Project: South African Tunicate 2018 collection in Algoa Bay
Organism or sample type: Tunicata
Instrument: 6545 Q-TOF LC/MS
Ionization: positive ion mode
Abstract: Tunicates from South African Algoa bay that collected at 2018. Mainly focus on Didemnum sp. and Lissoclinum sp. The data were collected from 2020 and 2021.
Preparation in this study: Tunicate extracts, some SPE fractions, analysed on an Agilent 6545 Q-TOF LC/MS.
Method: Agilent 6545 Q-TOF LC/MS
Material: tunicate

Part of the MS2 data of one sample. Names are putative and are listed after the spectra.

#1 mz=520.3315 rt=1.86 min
89.058:41 133.086:100[C6H13O3+] 134.096:38 177.112:28[C8H17O4+] 180.979:13 184.073:7 266.163:28 331.213:32 383.247:8 486.297:19 503.304:56[C22H47O12+] 504.147:4 506.410:3
#2 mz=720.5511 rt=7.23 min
72.081:6[C4H10N+] 101.059:9[C5H9O2+] 120.966:14 133.099:11 184.072:100[C5H15NO4P+] 185.074:18 279.172:12[C13H28O4P+] 318.212:4 361.278:8 362.274:5 367.267:4 394.208:4 412.220:6 550.366:5 581.884:4 585.215:6 662.432:4 679.355:9 703.936:10 704.370:5 712.314:5 720.551:55[precursor]
#3 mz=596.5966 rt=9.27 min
57.034:5[C3H5O+] 57.071:15 70.065:4 73.030:5 85.100:5 88.076:16 95.085:8[C7H11+] 102.091:18 113.097:3 126.090:4 135.079:6 220.141:4 283.263:100[C18H35O2+] 284.267:10 311.292:13 312.326:11[C20H42NO+] 314.153:5 340.357:75[C22H46NO+] 341.360:16 358.147:4 358.366:4[C22H48NO2+] 596.592:15[precursor]
#4 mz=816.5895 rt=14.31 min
57.070:22[C4H9+] 69.070:13[C5H9+] 83.086:32[C6H11+] 85.100:13[C6H13+] 86.095:61 111.116:29 121.099:17 123.042:31[C5H8NaO2+] 124.999:25 131.087:13 146.981:34 153.052:16[C6H10NaO3+] 161.094:14[C9H14NaO+] 165.011:27 184.072:100 289.283:23 611.541:28[C41H71O3+] 633.522:40 634.524:21 634.562:16 757.517:17[C43H75NaO7P+] 759.231:14
#5 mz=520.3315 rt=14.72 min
87.043:17[C4H7O2+] 89.060:33[C4H9O2+] 123.116:9[C9H15+] 133.085:100[C6H13O3+] 177.110:45 265.167:21[C15H23NO3+•] 379.131:38 482.221:8 483.224:20 503.311:34 520.330:7[precursor]

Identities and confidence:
1 (520.3315): Composition C22H50NO12+; not identified further.
2 (720.5511): Fragments are those of a phosphatidylcholine. Mass fits PC 31:0, C39H78NO8P, as [M+H]+. Only the total of carbons and double bonds is known.
3 (596.5966): Composition C38H78NO3+; not identified further.
4 (816.5895): Composition C46H84NNaO7P+; not identified further. Another ion of the same compound would help confirm this.
5 (520.3315): Composition C22H50NO12+; not identified further.
